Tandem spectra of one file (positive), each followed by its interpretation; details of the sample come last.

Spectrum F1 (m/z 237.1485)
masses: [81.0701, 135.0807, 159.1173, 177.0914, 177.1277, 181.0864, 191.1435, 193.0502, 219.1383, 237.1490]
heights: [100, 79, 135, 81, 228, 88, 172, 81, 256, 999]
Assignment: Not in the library, but it fragments like parthenolide (C=C1C(=O)OC2C1CCC(C)=CCCC1(C)OC21) offset by -12.0000 = -C. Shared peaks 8, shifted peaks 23. Likely C14H20O3, observed as [M+H]+. The link is tentative. Observed at 16.4 min.

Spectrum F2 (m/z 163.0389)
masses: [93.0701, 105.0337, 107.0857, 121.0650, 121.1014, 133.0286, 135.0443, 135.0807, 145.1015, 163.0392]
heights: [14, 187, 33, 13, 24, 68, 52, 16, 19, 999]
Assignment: Fragments: 135.0443 C8H7O2+, 133.0286 C8H5O2+, 105.0337 C7H5O+. Composition C9H7O3+; not identified further. Confidence 0.99. Observed at 16.4 min.

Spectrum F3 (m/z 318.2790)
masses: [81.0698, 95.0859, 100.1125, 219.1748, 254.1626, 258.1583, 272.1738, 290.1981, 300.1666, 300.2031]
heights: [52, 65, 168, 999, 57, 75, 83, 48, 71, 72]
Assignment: Fragments: 219.1748 C15H23O+, 100.1125 C6H14N+, 95.0859 C7H11+, 81.0698 C6H9+. Composition C21H36NO+; not identified further. Confidence 0.99. Observed at 16.5 min.

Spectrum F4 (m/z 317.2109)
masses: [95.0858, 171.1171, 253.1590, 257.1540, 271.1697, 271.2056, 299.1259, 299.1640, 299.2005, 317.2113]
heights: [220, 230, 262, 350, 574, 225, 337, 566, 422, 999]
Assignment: Assigned ions: 299.2005 C20H27O2+, 271.1697 C18H23O2+. Composition C20H29O3+; not identified further. Confidence 1.00. Observed at 16.6 min.

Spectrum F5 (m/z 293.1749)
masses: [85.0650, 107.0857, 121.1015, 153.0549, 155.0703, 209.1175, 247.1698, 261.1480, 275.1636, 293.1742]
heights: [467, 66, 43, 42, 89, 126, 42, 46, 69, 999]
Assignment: Fragments: 275.1636 C17H23O3+, 209.1175 C12H17O3+, 155.0703 C8H11O3+, 85.0650 C5H9O+. Composition C17H25O4+; not identified further. Confidence 1.00. Observed at 16.7 min.

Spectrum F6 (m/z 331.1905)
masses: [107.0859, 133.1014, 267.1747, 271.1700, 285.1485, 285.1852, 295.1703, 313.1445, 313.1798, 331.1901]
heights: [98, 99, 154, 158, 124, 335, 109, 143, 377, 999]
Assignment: Fragments: 313.1798 C20H25O3+, 285.1852 C19H25O2+. Composition C20H27O4+; not identified further. Confidence 1.00. Observed at 16.7 min.

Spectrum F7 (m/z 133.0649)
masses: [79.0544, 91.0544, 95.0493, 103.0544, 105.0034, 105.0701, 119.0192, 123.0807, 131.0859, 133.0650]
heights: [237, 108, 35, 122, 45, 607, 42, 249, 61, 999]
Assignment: Fragment formulas: 105.0701 C8H9+, 79.0544 C6H7+. Composition C9H9O+; not identified further. Class: Benzene and substituted derivatives. Confidence 1.00. Observed at 17.0 min.

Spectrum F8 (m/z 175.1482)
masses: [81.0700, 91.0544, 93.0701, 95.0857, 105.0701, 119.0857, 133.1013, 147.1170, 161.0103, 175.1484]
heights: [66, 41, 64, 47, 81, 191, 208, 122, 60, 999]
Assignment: Fragments: 147.1170 C11H15+, 133.1013 C10H13+, 119.0857 C9H11+, 105.0701 C8H9+, 93.0701 C7H9+, 81.0700 C6H9+. Composition C13H19+; not identified further. Confidence 1.00. Observed at 17.0 min.
Ranked candidates for C13H20O [M+H-H2O]+: 2,5,5-trimethyl-1,3,6,7-tetrahydronaphthalen-2-ol, CC1(O)CC=C2C(=CCCC2(C)C)C1: 0.12 | CC1=CC2=CC(O)CC(C)(C)C2CC1 (in silico): 0.03 | other: 0.85

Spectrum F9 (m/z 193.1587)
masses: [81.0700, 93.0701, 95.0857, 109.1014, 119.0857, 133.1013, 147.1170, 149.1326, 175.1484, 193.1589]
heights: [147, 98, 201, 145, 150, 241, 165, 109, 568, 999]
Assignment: Peaks explained: 175.1484 C13H19+, 147.1170 C11H15+, 133.1013 C10H13+, 119.0857 C9H11+, 95.0857 C7H11+, 81.0700 C6H9+. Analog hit: 12-Hydroxy lauric acid | O=C(O)CCCCCCCCCCCO | [M+H-2H2O]+ | delta +12.0000 | +C. 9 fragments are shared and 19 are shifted. That gives C13H21O+. Treat the relationship as a lead only. Observed at 17.0 min.

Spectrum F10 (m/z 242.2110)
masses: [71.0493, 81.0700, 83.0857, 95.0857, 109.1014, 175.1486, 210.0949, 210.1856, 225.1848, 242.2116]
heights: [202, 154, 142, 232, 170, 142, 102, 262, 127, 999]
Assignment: Fragment formulas: 210.1856 C13H24NO+, 175.1486 C13H19+, 109.1014 C8H13+, 95.0857 C7H11+, 81.0700 C6H9+, 71.0493 C4H7O+. Composition C14H28NO2+; not identified further. Confidence 1.00. Observed at 17.0 min.

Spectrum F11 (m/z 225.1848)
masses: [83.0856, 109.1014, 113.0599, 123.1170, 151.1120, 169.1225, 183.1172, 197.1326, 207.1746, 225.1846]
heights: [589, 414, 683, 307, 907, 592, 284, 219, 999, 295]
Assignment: Composition C14H25O2+; not identified further. Confidence 1.00. Observed at 17.2 min.

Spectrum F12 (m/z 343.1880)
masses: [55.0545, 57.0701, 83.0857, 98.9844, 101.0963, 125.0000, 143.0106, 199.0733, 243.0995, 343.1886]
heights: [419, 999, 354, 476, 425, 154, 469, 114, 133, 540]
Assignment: Assigned ions: 143.0106 C2H8O5P+, 98.9844 H4O4P+, 57.0701 C4H9+. Ion C14H32O7P+, likely [M+H]+ of C14H31O7P; structure open. Class: Organic phosphoric acids and derivatives. Confidence 0.94. Observed at 17.2 min.
Ranked candidates for C14H31O7P [M+H]+: bis(2-butoxyethyl) 2-hydroxyethyl phosphate, CCCCOCCOP(=O)(OCCO)OCCOCCCC: 0.30 | CCCCOCCOCCOP(=O)(O)OCCOCCCC (in silico): 0.11 | other: 0.59

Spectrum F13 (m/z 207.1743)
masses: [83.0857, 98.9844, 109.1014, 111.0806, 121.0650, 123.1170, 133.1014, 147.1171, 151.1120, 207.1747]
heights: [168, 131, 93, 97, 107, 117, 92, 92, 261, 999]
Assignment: Main product ions: 151.1120 C10H15O+, 123.1170 C9H15+, 121.0650 C8H9O+, 111.0806 C7H11O+, 109.1014 C8H13+, 83.0857 C6H11+. Composition C14H23O+; not identified further. Confidence 1.00. Observed at 17.3 min.
Ranked candidates for C14H22O [M+H]+: CC(=O)C(C)=CC1C(C)=CCCC1(C)C: 0.08 | alpha-Irone, CC(=O)C=CC1C(C)=CCC(C)C1(C)C: 0.05 | other: 0.87

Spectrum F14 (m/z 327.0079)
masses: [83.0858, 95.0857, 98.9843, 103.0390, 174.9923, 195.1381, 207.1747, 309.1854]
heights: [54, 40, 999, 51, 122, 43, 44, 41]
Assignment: Fragment formulas: 95.0857 C7H11+, 83.0858 C6H11+. Composition C9H19Cl3O4P+; not identified further. Class: Organic phosphoric acids and derivatives. Confidence 0.98. Observed at 17.4 min.

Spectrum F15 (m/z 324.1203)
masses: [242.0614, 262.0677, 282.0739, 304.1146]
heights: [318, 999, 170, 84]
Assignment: Neutral losses: C3H6 (propene) to 282.0739. C17H16F3NO2, seen as [M+H]+. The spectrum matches Flutolanil, c1(C(=O)Nc2cccc(OC(C)C)c2)ccccc1C(F)(F)F (MSI level 2). No standard was run, so an isomer is possible. Observed at 17.4 min.

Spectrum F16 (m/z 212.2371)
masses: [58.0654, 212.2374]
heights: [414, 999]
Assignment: Composition C14H30N+; not identified further. Confidence 1.00. Observed at 17.6 min.

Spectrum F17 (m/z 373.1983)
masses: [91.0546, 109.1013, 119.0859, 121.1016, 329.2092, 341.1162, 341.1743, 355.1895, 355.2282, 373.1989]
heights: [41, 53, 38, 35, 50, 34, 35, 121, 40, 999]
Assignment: Ion C20H30NaO5+, likely [M+Na]+ of C20H30O5; structure open. Confidence 0.98. Observed at 17.7 min.
Ranked candidates for C20H30O5 [M+Na]+: CC1C2=CC(=O)OC2(O)CC2C1C(O)CC1C(C)(CO)CCCC21C: 0.08 | Zythiostromic acid A, C=CC1C(=C)CCC2C1CC(O)C1(O)C2(C)CCC(O)C1(C)C(=O)O: 0.03 | other: 0.89

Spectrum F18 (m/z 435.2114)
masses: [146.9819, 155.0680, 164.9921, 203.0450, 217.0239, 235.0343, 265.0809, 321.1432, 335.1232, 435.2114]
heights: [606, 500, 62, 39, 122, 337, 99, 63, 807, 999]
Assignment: Fragments: 335.1232 C12H25NaO7P+, 155.0680 C6H12NaO3+, 146.9819 C2H5NaO4P+. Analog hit: a known compound | CCCCOCCOP(=O)(OCCOCCCC)OCCOCCC(C)O | [M+Na]+ | delta -2.0157 | -H2. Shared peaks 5, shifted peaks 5. That gives C18H37O8P ([M+Na]+). Likely change: two fewer hydrogens (one more ring or double bond). The scaffold is a hypothesis. Observed at 17.7 min.

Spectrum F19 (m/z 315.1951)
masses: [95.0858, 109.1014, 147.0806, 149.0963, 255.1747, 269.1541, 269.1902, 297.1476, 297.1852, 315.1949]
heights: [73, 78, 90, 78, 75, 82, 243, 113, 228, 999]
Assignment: Assigned ions: 297.1852 C20H25O2+, 269.1902 C19H25O+, 269.1541 C18H21O2+, 149.0963 C10H13O+, 147.0806 C10H11O+, 109.1014 C8H13+. Composition C20H27O3+; not identified further. Confidence 1.00. Observed at 17.8 min.

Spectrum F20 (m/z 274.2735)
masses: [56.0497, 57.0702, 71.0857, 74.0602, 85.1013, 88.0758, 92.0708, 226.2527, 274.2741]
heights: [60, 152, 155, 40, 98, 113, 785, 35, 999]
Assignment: Assigned ions: 92.0708 C3H10NO2+, 71.0857 C5H11+. Ion C16H36NO2+, likely [M+H]+ of C16H35NO2; structure open. Confidence 0.76. Observed at 17.8 min.

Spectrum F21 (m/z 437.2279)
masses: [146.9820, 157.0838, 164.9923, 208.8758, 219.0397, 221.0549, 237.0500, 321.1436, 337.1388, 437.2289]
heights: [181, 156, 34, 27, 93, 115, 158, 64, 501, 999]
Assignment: Assigned ions: 337.1388 C12H27NaO7P+, 146.9820 C2H5NaO4P+. Ion C18H39NaO8P+, likely [M+Na]+ of C18H39O8P; structure open. Class: Organic phosphoric acids and derivatives. Confidence 0.94. Observed at 17.9 min.
Ranked candidates for C18H39O8P [M+Na]+: bis(2-butoxyethyl) 2-(4-hydroxybutoxy)ethyl phosphate, CCCCOCCOP(=O)(OCCOCCCC)OCCOCCCCO: 0.36 | bis(2-butoxyethyl) 2-(3-hydroxybutoxy)ethyl phosphate, CCCCOCCOP(=O)(OCCOCCCC)OCCOCCC(C)O: 0.25 | bis(2-butoxyethyl) 2-(2-hydroxybutoxy)ethyl phosphate, CCCCOCCOP(=O)(OCCOCCCC)OCCOCC(O)CC (in silico): 0.04 | other: 0.35

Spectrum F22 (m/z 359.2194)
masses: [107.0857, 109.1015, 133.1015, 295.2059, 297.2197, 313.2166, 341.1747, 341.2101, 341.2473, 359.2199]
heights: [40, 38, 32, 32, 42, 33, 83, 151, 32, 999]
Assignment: Fragments: 341.2101 C20H30NaO3+, 297.2197 C19H30NaO+. Ion C20H32NaO4+, likely [M+Na]+ of C20H32O4; structure open. Confidence 1.00. Observed at 17.9 min.
Ranked candidates for C20H32O4 [M+Na]+: PGB1, CCCCCC(O)C=CC1=C(CCCCCCC(=O)O)C(=O)CC1: 0.17 | Dihydroflexibilide, CC1=CCCC(C)(O)C2CC(CCC3(C)OC3CC1)C(C)C(=O)O2: 0.05 | CC1=CCC2C(C)(C)CC(O)CC2(C)C12CCC(C)(CC(=O)O)O2: 0.05 | CC1=CCC2C(C)(C)C(O)CCC2(C)C12CCC(C)(CC(=O)O)O2: 0.03 | other: 0.70

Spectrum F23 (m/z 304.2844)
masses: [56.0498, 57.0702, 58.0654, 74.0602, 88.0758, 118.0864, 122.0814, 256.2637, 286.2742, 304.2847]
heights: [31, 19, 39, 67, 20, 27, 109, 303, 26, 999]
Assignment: Peaks explained: 256.2637 C16H34NO+, 122.0814 C4H12NO3+, 74.0602 C3H8NO+, 58.0654 C3H8N+. Composition C17H38NO3+; not identified further. Class: Organonitrogen compounds. Confidence 0.98. Observed at 17.9 min.

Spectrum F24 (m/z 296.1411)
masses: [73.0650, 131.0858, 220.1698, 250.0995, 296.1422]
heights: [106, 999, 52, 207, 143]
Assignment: Neutral losses: C2H6O (ethanol) to 250.0995. Level 2: Pethoxamid | C16H22ClNO2 | [M+H]+ | CCOCCN(C(=O)CCl)C(=C(C)C)c1ccccc1. (Benzenoids / Benzene and substituted derivatives). Observed at 18.0 min.

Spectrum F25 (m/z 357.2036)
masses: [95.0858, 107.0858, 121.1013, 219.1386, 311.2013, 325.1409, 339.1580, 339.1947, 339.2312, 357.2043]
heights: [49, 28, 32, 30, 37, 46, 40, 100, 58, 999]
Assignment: Fragments: 339.1947 C20H28NaO3+, 219.1386 C14H19O2+, 121.1013 C9H13+, 95.0858 C7H11+. Ion C20H30NaO4+, likely [M+Na]+ of C20H30O4; structure open. Confidence 0.97. Observed at 18.0 min.

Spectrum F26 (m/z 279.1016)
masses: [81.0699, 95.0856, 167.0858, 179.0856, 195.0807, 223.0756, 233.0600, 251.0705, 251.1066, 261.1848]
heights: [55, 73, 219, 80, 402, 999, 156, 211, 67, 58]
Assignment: Fragments: 223.0756 C15H11O2+, 195.0807 C14H11O+. Composition C18H15O3+; not identified further. Confidence 0.99. Observed at 18.3 min.

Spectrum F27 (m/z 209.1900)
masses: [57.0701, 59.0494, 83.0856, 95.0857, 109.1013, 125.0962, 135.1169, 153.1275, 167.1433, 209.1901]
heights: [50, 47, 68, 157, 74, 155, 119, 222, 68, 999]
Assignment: Peaks explained: 153.1275 C10H17O+, 135.1169 C10H15+, 125.0962 C8H13O+, 109.1013 C8H13+, 95.0857 C7H11+, 83.0856 C6H11+. Composition C14H25O+; not identified further. Confidence 1.00. Observed at 18.4 min.

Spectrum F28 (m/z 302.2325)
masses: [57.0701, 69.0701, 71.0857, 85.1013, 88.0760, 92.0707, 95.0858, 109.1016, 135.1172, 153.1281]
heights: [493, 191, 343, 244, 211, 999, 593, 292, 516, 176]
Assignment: Main product ions: 95.0858 C7H11+, 92.0707 C3H10NO2+. Composition C16H32NO4+; not identified further. Confidence 1.00. Observed at 18.4 min.

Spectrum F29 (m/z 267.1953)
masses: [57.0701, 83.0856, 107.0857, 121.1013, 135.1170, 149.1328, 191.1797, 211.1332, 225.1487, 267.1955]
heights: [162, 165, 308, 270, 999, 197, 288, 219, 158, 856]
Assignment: Fragments: 191.1797 C14H23+, 135.1170 C10H15+, 121.1013 C9H13+, 107.0857 C8H11+. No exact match. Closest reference: 2,4,7,9-Tetramethyl-5-decyne-4,7-diol, CC(C)CC(C)(O)C#CC(C)(O)CC(C)C ([M+H-H2O]+ 209.1900), shifted by +58.0055 (+C2H2O2). (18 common, 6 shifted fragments) Ion formula C16H27O3+. The scaffold is a hypothesis. Observed at 18.4 min.

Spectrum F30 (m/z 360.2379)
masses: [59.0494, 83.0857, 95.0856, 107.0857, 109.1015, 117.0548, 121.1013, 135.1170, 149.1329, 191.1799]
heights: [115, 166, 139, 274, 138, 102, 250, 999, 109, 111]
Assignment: Ion C18H34NO6+, likely [M+NH4]+ of C18H30O6; structure open. This ion alone may not settle the call. Confidence 0.91. Observed at 18.4 min.

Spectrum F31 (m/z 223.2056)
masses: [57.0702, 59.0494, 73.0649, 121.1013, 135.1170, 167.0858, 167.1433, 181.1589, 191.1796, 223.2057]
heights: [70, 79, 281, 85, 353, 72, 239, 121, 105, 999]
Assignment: Ion C15H27O+, likely [M+H]+ of C15H26O; structure open. Confidence 0.82. Observed at 18.4 min.

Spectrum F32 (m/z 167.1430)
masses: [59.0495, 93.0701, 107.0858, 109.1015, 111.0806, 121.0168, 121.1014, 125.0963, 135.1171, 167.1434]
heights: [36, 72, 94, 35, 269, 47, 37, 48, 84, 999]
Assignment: Peaks explained: 135.1171 C10H15+, 111.0806 C7H11O+, 107.0858 C8H11+. Composition C11H19O+; not identified further. Confidence 1.00. Possibly an in-source product of F31. Observed at 18.5 min.

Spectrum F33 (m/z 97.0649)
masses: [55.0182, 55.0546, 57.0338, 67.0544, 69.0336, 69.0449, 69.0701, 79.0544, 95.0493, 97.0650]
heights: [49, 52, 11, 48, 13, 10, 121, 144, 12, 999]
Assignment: Peaks explained: 79.0544 C6H7+, 69.0701 C5H9+, 55.0546 C4H7+, 55.0182 C3H3O+. Composition C6H9O+; not identified further. Class: Organooxygen compounds. Confidence 1.00. Observed at 18.5 min.

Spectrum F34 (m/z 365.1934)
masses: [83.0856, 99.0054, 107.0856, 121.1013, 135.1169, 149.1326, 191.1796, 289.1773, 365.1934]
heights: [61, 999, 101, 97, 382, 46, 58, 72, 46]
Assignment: Fragment formulas: 289.1773 C16H26NaO3+, 135.1169 C10H15+, 121.1013 C9H13+, 107.0856 C8H11+, 99.0054 C2H4NaO3+, 83.0856 C6H11+. Ion C18H30NaO6+, likely [M+Na]+ of C18H30O6; structure open. Confidence 0.97. Observed at 18.6 min.

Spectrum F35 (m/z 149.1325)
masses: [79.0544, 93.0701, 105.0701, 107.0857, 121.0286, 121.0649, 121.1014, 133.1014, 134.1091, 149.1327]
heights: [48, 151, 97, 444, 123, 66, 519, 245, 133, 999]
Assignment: Main product ions: 121.1014 C9H13+, 107.0857 C8H11+. Composition C11H17+; not identified further. Confidence 1.00. Observed at 18.6 min.

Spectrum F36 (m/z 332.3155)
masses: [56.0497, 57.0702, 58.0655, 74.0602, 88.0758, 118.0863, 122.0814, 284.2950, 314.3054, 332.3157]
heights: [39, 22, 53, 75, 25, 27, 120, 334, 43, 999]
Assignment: Fragment formulas: 284.2950 C18H38NO+, 122.0814 C4H12NO3+, 74.0602 C3H8NO+, 58.0655 C3H8N+. Composition C19H42NO3+; not identified further. Class: Organonitrogen compounds. Confidence 0.97. Observed at 18.6 min.

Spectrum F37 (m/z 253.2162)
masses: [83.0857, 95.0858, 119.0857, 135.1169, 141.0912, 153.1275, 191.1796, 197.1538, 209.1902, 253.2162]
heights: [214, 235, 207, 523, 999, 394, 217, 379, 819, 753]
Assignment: Fragment formulas: 209.1902 C14H25O+, 197.1538 C12H21O2+, 153.1275 C10H17O+, 141.0912 C8H13O2+, 135.1169 C10H15+, 95.0858 C7H11+. Composition C16H29O2+; not identified further. Confidence 0.98. Observed at 18.6 min.

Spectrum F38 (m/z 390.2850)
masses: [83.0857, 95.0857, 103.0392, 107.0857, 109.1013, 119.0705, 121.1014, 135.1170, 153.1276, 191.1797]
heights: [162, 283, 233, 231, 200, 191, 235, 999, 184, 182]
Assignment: Assigned ions: 135.1170 C10H15+, 121.1014 C9H13+, 95.0857 C7H11+. Ion C20H40NO6+, likely [M+NH4]+ of C20H36O6; structure open. Confidence 0.98. Observed at 18.7 min.

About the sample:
Mass spectrometer: Q Exactive HF
Method: LC-HRMS Q Exactive HF, positive mode
Extract: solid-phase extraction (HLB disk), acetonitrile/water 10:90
Setting: river, Luxembourg monitoring
Material: river surface water
Project: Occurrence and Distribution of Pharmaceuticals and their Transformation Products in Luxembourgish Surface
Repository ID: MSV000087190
